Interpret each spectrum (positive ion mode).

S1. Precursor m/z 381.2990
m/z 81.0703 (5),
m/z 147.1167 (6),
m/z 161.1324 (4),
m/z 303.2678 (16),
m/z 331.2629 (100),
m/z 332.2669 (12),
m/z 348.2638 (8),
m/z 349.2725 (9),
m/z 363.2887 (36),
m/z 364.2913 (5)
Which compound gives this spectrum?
Ion C23H41O4+, likely [M+H]+ of C23H40O4; structure open. (p = 0.93). RT = 21.4 min.
Annotated peaks: 81.0703: C6H9+ | 147.1167: C11H15+ | 161.1324: C12H17+ | 303.2678: C21H35O+ (C2H6O3 lost) | 331.2629: C22H35O2+ (CH6O2 lost)

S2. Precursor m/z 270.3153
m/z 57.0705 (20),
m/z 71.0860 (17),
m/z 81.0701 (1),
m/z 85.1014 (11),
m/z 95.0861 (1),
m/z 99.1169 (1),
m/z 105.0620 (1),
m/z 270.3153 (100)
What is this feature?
The ion is C18H40N+. Likely class: Organonitrogen compounds. (p = 1.00). RT = 21.5 min.
Annotated peaks: 57.0705: C4H9+ | 71.0860: C5H11+ | 85.1014: C6H13+ | 99.1169: C7H15+ | 270.3153: C18H40N+ (precursor)

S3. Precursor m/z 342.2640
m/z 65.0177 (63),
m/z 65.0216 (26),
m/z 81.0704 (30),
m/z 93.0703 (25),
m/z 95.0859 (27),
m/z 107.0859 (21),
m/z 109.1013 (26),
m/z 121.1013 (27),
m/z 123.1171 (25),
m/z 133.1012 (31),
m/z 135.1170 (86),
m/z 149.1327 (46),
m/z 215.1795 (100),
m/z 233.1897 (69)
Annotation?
The ion is C19H36NO4+. (p = 1.00). RT = 21.5 min.
Annotated peaks: 81.0704: C6H9+ | 93.0703: C7H9+ | 95.0859: C7H11+ | 107.0859: C8H11+ | 109.1013: C8H13+ | 121.1013: C9H13+ | 123.1171: C9H15+ | 133.1012: C10H13+ | 135.1170: C10H15+ | 149.1327: C11H17+ | 215.1795: C16H23+ | 233.1897: C16H25O+

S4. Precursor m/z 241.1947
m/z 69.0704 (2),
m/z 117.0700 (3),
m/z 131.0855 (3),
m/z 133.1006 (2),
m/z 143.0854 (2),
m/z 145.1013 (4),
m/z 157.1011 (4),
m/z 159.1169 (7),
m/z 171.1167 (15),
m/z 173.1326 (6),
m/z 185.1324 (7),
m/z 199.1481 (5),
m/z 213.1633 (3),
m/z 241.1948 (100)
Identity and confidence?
The ion is C18H25+. (p = 1.00). RT = 21.4 min.
Annotated peaks: 69.0704: C5H9+ | 117.0700: C9H9+ | 131.0855: C10H11+ | 133.1006: C10H13+ | 143.0854: C11H11+ (C7H14 lost) | 145.1013: C11H13+ (C7H12 lost) | 157.1011: C12H13+ (C6H12 lost) | 159.1169: C12H15+ (C6H10 lost) | 171.1167: C13H15+ (C5H10 lost) | 173.1326: C13H17+ (C5H8 lost) | 185.1324: C14H17+ (C4H8 lost) | 199.1481: C15H19+ (C3H6 lost) | 213.1633: C16H21+ (C2H4 lost) | 241.1948: C18H25+ (precursor)

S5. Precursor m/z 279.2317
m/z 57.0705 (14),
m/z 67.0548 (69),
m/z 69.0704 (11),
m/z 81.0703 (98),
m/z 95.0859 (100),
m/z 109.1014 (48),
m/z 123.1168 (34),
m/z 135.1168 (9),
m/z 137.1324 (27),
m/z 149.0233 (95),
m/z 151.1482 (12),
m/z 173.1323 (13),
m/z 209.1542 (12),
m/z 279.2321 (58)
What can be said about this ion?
The ion is C18H31O2+. Likely class: Fatty Acyls. (p = 1.00). RT = 21.3 min.
Annotated peaks: 57.0705: C4H9+ | 67.0548: C5H7+ | 69.0704: C5H9+ | 81.0703: C6H9+ | 95.0859: C7H11+ | 109.1014: C8H13+ | 123.1168: C9H15+ | 135.1168: C10H15+ | 137.1324: C10H17+ | 151.1482: C11H19+ | 209.1542: C13H21O2+ (C5H10 lost) | 279.2321: C18H31O2+ (precursor)

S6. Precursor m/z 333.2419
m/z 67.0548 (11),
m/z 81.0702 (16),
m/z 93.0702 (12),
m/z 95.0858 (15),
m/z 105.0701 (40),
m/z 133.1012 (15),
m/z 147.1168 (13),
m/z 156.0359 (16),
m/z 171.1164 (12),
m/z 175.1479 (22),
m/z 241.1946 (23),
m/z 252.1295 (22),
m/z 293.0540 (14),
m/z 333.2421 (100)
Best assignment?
The ion is C21H33O3+. (p = 0.99). RT = 21.4 min.
Annotated peaks: 67.0548: C5H7+ | 81.0702: C6H9+ | 93.0702: C7H9+ | 95.0858: C7H11+ | 105.0701: C8H9+ | 133.1012: C10H13+ | 147.1168: C11H15+ | 171.1164: C13H15+ | 175.1479: C13H19+ | 241.1946: C18H25+ (C3H8O3 lost) | 333.2421: C21H33O3+ (precursor)

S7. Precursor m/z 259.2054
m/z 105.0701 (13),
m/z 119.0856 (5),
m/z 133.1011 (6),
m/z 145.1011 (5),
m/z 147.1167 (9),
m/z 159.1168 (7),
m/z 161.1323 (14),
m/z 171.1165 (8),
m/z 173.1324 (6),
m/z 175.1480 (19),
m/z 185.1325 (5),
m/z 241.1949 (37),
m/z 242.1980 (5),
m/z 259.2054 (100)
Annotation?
The ion is C18H27O+. Likely class: Fatty Acyls. (p = 1.00). RT = 21.4 min.
Annotated peaks: 105.0701: C8H9+ | 119.0856: C9H11+ | 133.1011: C10H13+ | 145.1011: C11H13+ | 147.1167: C11H15+ | 159.1168: C12H15+ | 161.1323: C12H17+ (C6H10O lost) | 171.1165: C13H15+ (C5H12O lost) | 173.1324: C13H17+ (C5H10O lost) | 175.1480: C13H19+ (C5H8O lost) | 185.1325: C14H17+ (C4H10O lost) | 241.1949: C18H25+ (H2O lost) | 259.2054: C18H27O+ (precursor)

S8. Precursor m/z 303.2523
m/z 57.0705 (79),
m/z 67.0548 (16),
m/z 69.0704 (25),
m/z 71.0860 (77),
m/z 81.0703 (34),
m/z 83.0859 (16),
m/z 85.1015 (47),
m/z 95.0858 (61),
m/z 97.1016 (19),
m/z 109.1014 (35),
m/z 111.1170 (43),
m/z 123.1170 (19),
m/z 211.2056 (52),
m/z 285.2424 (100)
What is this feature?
C17H34O4, seen as [M+H]+: MG 14:0. RT = 21.4 min.
Annotated peaks: 57.0705: C4H9+ | 67.0548: C5H7+ | 69.0704: C5H9+ | 71.0860: C5H11+ | 81.0703: C6H9+ | 83.0859: C6H11+ | 85.1015: C6H13+ | 95.0858: C7H11+ | 97.1016: C7H13+ | 109.1014: C8H13+ | 111.1170: C8H15+ | 123.1170: C9H15+ | 211.2056: C14H27O+ (C3H8O3 lost) | 285.2424: C17H33O3+ (H2O lost)

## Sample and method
Organism: Pavona decussata
MS platform: ThermoTM Q-ExactiveTM mass spectrometer
Preparation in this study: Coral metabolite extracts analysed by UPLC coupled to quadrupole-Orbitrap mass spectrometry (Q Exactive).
This injection: material: coral
Title: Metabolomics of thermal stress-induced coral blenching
